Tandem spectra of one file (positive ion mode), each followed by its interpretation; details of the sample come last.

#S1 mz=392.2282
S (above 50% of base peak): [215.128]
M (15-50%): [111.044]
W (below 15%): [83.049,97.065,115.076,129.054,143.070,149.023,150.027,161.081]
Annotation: C18H34NO8+; most likely C18H30O8 as [M+NH4]+. No structure assigned. Retention 799 s.
Peak assignments: 111.044 C6H7O2+; 115.076 C6H11O2+; 129.054 C6H9O3+; 143.070 C7H11O3+; 161.081 C7H13O4+; 215.128 C11H19O4+
Structure candidates for C18H30O8 [M+NH4]+, most likely first: 0.16 COC(=O)CCCCC(=O)OCCCCOC(=O)CCCCC(=O)OC; 0.84 not listed

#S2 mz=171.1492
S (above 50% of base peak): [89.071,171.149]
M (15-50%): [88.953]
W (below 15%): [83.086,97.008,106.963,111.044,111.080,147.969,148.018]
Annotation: C9H19N2O+; most likely C9H18N2O as [M+H]+. No structure assigned. Retention 806 s.
Peak assignments: 83.086 C6H11+; 89.071 C3H9N2O+; 111.080 C7H11O+; 171.149 C9H19N2O+ (precursor)

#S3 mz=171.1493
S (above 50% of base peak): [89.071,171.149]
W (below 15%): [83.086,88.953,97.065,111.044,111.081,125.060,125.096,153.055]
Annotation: C9H19N2O+; most likely C9H18N2O as [M+H]+. No structure assigned. Retention 838 s.
Peak assignments: 83.086 C6H11+; 89.071 C3H9N2O+; 97.065 C6H9O+; 111.081 C7H11O+; 125.096 C8H13O+; 171.149 C9H19N2O+ (precursor)

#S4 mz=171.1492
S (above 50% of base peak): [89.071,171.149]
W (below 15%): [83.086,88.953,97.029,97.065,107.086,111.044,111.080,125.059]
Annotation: C9H19N2O+; most likely C9H18N2O as [M+H]+. No structure assigned. Retention 827 s.
Peak assignments: 83.086 C6H11+; 89.071 C3H9N2O+; 97.065 C6H9O+; 107.086 C8H11+; 111.080 C7H11O+; 171.149 C9H19N2O+ (precursor)

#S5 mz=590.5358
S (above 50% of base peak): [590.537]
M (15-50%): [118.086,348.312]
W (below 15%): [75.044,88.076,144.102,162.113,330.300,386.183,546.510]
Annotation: The ion is best explained as C34H72NO6+. Retention 772 s.
Peak assignments: 75.044 C3H7O2+; 162.113 C7H16NO3+; 330.300 C19H40NO3+; 348.312 C19H42NO4+; 546.510 C32H68NO5+; 590.537 C34H72NO6+ (precursor)

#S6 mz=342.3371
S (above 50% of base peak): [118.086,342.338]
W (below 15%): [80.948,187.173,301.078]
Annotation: Composition C21H44NO2+; not identified further. Retention 778 s.
Peak assignments: 118.086 C5H12NO2+; 342.338 C21H44NO2+ (precursor)

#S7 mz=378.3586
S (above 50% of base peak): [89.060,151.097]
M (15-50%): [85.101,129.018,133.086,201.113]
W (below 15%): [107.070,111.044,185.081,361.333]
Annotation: C21H48NO4+; most likely C21H44O4 as [M+NH4]+. No structure assigned. Likely class: Organooxygen compounds. Retention 698 s.
Peak assignments: 85.101 C6H13+; 107.070 C4H11O3+; 151.097 C6H15O4+; 361.333 C21H45O4+
Structure candidates for C21H44O4 [M+NH4]+, most likely first: 0.46 2-[2-(2-pentadecoxyethoxy)ethoxy]ethanol, CCCCCCCCCCCCCCCOCCOCCOCCO; 0.54 not listed

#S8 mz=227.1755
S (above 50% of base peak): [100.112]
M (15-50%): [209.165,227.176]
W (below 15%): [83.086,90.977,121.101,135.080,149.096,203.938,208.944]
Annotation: Composition C12H23N2O2+; not identified further. Retention 820 s.
Peak assignments: 83.086 C6H11+; 100.112 C6H14N+; 121.101 C9H13+; 135.080 C9H11O+; 149.096 C10H13O+; 209.165 C12H21N2O+; 227.176 C12H23N2O2+ (precursor)

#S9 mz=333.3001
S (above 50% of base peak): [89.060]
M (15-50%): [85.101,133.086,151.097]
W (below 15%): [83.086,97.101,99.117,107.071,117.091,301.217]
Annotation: Composition C19H41O4+; not identified further. Likely class: Organooxygen compounds. Retention 668 s.
Peak assignments: 85.101 C6H13+; 107.071 C4H11O3+; 151.097 C6H15O4+

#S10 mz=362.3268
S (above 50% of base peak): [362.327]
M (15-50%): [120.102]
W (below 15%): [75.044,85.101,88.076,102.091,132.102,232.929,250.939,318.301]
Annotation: Composition C20H44NO4+; not identified further. Likely class: Organonitrogen compounds. Retention 788 s.
Peak assignments: 75.044 C3H7O2+; 85.101 C6H13+; 88.076 C4H10NO+; 102.091 C5H12NO+; 120.102 C5H14NO2+; 132.102 C6H14NO2+; 318.301 C18H40NO3+; 362.327 C20H44NO4+ (precursor)

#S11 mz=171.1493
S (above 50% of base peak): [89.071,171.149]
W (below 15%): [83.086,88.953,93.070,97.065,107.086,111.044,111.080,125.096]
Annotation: C9H19N2O+; most likely C9H18N2O as [M+H]+. No structure assigned. Retention 822 s.
Peak assignments: 83.086 C6H11+; 89.071 C3H9N2O+; 93.070 C7H9+; 97.065 C6H9O+; 107.086 C8H11+; 111.080 C7H11O+; 171.149 C9H19N2O+ (precursor)

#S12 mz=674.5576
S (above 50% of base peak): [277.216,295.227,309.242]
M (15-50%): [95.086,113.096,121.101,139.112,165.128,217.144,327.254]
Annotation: Composition C38H76NO8+; not identified further. Retention 737 s.
Peak assignments: 95.086 C7H11+; 113.096 C7H13O+; 121.101 C9H13+; 139.112 C9H15O+; 165.128 C11H17O+; 217.144 C11H21O4+; 277.216 C18H29O2+; 295.227 C18H31O3+; 309.242 C19H33O3+; 327.254 C19H35O4+

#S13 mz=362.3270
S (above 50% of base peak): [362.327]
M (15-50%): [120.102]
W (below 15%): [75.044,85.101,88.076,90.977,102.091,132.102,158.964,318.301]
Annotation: Composition C20H44NO4+; not identified further. Likely class: Organonitrogen compounds. Retention 728 s.
Peak assignments: 75.044 C3H7O2+; 85.101 C6H13+; 88.076 C4H10NO+; 102.091 C5H12NO+; 120.102 C5H14NO2+; 132.102 C6H14NO2+; 318.301 C18H40NO3+; 362.327 C20H44NO4+ (precursor)

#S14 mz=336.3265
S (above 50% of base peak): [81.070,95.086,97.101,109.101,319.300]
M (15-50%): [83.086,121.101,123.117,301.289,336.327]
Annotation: Composition C22H42NO+; not identified further. Retention 714 s.
Peak assignments: 81.070 C6H9+; 83.086 C6H11+; 95.086 C7H11+; 97.101 C7H13+; 109.101 C8H13+; 121.101 C9H13+; 123.117 C9H15+; 301.289 C22H37+; 319.300 C22H39O+; 336.327 C22H42NO+ (precursor)

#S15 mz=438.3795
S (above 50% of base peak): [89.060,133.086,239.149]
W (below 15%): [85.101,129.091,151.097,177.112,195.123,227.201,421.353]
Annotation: C23H52NO6+; most likely C23H48O6 as [M+NH4]+. No structure assigned. Likely class: Organooxygen compounds. Retention 661 s.
Peak assignments: 85.101 C6H13+; 151.097 C6H15O4+; 195.123 C8H19O5+; 239.149 C10H23O6+; 421.353 C23H49O6+
Structure candidates for C23H48O6 [M+NH4]+, most likely first: 0.30 2-[2-[2-[2-(2-tridecoxyethoxy)ethoxy]ethoxy]ethoxy]ethanol, CCCCCCCCCCCCCOCCOCCOCCOCCOCCO; 0.70 not listed

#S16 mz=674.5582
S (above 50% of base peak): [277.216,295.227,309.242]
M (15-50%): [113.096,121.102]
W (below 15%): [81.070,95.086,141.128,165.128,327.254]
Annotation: C38H76NO8+; most likely C38H72O8 as [M+NH4]+. No structure assigned. Retention 726 s.
Peak assignments: 81.070 C6H9+; 95.086 C7H11+; 113.096 C7H13O+; 121.102 C9H13+; 141.128 C9H17O+; 165.128 C11H17O+; 277.216 C18H29O2+; 295.227 C18H31O3+; 309.242 C19H33O3+; 327.254 C19H35O4+

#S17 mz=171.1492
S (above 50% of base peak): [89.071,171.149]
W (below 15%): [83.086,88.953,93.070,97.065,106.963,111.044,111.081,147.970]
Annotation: C9H19N2O+; most likely C9H18N2O as [M+H]+. No structure assigned. Retention 817 s.
Peak assignments: 83.086 C6H11+; 89.071 C3H9N2O+; 93.070 C7H9+; 97.065 C6H9O+; 111.081 C7H11O+; 171.149 C9H19N2O+ (precursor)

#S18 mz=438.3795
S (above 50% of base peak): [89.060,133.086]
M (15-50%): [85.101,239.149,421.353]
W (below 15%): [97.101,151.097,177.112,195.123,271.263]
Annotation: C23H52NO6+; most likely C23H48O6 as [M+NH4]+. No structure assigned. Likely class: Organooxygen compounds. Retention 667 s.
Peak assignments: 85.101 C6H13+; 151.097 C6H15O4+; 239.149 C10H23O6+; 421.353 C23H49O6+
Structure candidates for C23H48O6 [M+NH4]+, most likely first: 0.30 2-[2-[2-[2-(2-tridecoxyethoxy)ethoxy]ethoxy]ethoxy]ethanol, CCCCCCCCCCCCCOCCOCCOCCOCCOCCO; 0.70 not listed

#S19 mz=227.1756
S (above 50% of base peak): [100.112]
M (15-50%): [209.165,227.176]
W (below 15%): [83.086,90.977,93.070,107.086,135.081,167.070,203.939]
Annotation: Composition C12H23N2O2+; not identified further. Retention 852 s.
Peak assignments: 83.086 C6H11+; 100.112 C6H14N+; 209.165 C12H21N2O+; 227.176 C12H23N2O2+ (precursor)

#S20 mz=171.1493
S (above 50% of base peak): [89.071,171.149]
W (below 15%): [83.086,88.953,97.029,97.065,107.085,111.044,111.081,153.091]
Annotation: C9H19N2O+; most likely C9H18N2O as [M+H]+. No structure assigned. Retention 853 s.
Peak assignments: 83.086 C6H11+; 89.071 C3H9N2O+; 97.065 C6H9O+; 107.085 C8H11+; 111.081 C7H11O+; 171.149 C9H19N2O+ (precursor)

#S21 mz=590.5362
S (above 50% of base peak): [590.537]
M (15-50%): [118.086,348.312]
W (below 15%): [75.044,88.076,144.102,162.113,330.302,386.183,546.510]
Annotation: Level 4: C34H72NO6+. Retention 753 s.
Peak assignments: 75.044 C3H7O2+; 162.113 C7H16NO3+; 348.312 C19H42NO4+; 546.510 C32H68NO5+; 590.537 C34H72NO6+ (precursor)

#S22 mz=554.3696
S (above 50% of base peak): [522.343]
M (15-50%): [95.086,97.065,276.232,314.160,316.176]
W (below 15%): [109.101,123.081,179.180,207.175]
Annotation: C30H52NO8+; most likely C30H51NO8 as [M+H]+. No structure assigned. Likely class: Peptidomimetics. Retention 685 s.
Peak assignments: 95.086 C7H11+; 97.065 C6H9O+; 109.101 C8H13+; 123.081 C8H11O+; 179.180 C13H23+; 207.175 C14H23O+; 276.232 C18H30NO+; 314.160 C15H24NO6+; 316.176 C15H26NO6+; 522.343 C29H48NO7+

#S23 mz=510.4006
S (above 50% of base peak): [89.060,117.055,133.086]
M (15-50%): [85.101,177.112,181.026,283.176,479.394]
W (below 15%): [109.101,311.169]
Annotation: C26H56NO8+; most likely C26H52O8 as [M+NH4]+. No structure assigned. Likely class: Carboxylic acids and derivatives. Retention 679 s.
Peak assignments: 85.101 C6H13+; 89.060 C4H9O2+; 109.101 C8H13+; 117.055 C5H9O3+; 133.086 C6H13O3+; 177.112 C8H17O4+; 283.176 C12H27O7+; 311.169 C13H27O8+
Structure candidates for C26H52O8 [M+NH4]+, most likely first: 0.52 CCCCCCCCCCCCCOCCOCCOCCOCCOCCOCC(=O)OC; 0.48 not listed

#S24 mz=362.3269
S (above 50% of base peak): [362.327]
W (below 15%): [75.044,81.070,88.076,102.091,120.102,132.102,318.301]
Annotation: Composition C20H44NO4+; not identified further. Likely class: Organonitrogen compounds. Retention 721 s.
Peak assignments: 75.044 C3H7O2+; 88.076 C4H10NO+; 102.091 C5H12NO+; 120.102 C5H14NO2+; 132.102 C6H14NO2+; 318.301 C18H40NO3+; 362.327 C20H44NO4+ (precursor)

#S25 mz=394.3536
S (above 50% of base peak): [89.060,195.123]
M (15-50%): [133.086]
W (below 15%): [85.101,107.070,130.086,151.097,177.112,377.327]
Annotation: C21H48NO5+; most likely C21H44O5 as [M+NH4]+. No structure assigned. Likely class: Organooxygen compounds. Retention 662 s.
Peak assignments: 85.101 C6H13+; 107.070 C4H11O3+; 151.097 C6H15O4+; 195.123 C8H19O5+; 377.327 C21H45O5+
Structure candidates for C21H44O5 [M+NH4]+, most likely first: 0.13 2-[2-[2-(2-tridecoxyethoxy)ethoxy]ethoxy]ethanol, CCCCCCCCCCCCCOCCOCCOCCOCCO; 0.06 2-[2-[2-(2-tridecan-7-yloxyethoxy)ethoxy]ethoxy]ethanol, CCCCCCC(CCCCCC)OCCOCCOCCOCCO; 0.04 CCCCCCCCCCCC(C)OCCOCCOCCOCCO (in silico); 0.77 not listed

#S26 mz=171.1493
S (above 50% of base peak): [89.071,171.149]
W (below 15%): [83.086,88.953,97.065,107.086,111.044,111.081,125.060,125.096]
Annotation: C9H19N2O+; most likely C9H18N2O as [M+H]+. No structure assigned. Retention 848 s.
Peak assignments: 83.086 C6H11+; 89.071 C3H9N2O+; 97.065 C6H9O+; 107.086 C8H11+; 111.081 C7H11O+; 125.096 C8H13O+; 171.149 C9H19N2O+ (precursor)

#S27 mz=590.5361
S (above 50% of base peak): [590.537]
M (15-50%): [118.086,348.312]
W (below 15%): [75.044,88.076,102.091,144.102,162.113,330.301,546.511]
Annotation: Formula only (level 4): ion C34H72NO6+; adduct uncertain. Retention 766 s.
Peak assignments: 75.044 C3H7O2+; 162.113 C7H16NO3+; 330.301 C19H40NO3+; 348.312 C19H42NO4+; 546.511 C32H68NO5+; 590.537 C34H72NO6+ (precursor)

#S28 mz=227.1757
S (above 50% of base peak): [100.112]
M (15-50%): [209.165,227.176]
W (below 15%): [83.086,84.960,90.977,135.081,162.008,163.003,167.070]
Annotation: Composition C12H23N2O2+; not identified further. Retention 798 s.
Peak assignments: 83.086 C6H11+; 100.112 C6H14N+; 209.165 C12H21N2O+; 227.176 C12H23N2O2+ (precursor)

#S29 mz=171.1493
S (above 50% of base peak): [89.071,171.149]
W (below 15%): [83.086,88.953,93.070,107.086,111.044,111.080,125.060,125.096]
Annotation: C9H19N2O+; most likely C9H18N2O as [M+H]+. No structure assigned. Retention 843 s.
Peak assignments: 83.086 C6H11+; 89.071 C3H9N2O+; 93.070 C7H9+; 107.086 C8H11+; 111.080 C7H11O+; 125.096 C8H13O+; 171.149 C9H19N2O+ (precursor)

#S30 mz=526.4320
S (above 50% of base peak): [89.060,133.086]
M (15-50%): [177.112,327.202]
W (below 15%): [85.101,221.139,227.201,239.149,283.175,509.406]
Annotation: C27H60NO8+; most likely C27H56O8 as [M+NH4]+. No structure assigned. Likely class: Organooxygen compounds. Retention 664 s.
Peak assignments: 85.101 C6H13+; 227.201 C14H27O2+; 239.149 C10H23O6+; 283.175 C12H27O7+; 327.202 C14H31O8+; 509.406 C27H57O8+
Structure candidates for C27H56O8 [M+NH4]+, most likely first: 0.19 CCCCCCCCCCCCCOCCOCCOCCOCCOCCOCCOCCO; 0.10 CCCCCCCCCCCC(C)OCCOCCOCCOCCOCCOCCOCCO (in silico); 0.71 not listed

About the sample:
Source given for the study: environmental samples
Mass spectrometer: Q Exactive
Extract: solid-phase extraction (PPL)
Setting: coral reef, Moorea
Material: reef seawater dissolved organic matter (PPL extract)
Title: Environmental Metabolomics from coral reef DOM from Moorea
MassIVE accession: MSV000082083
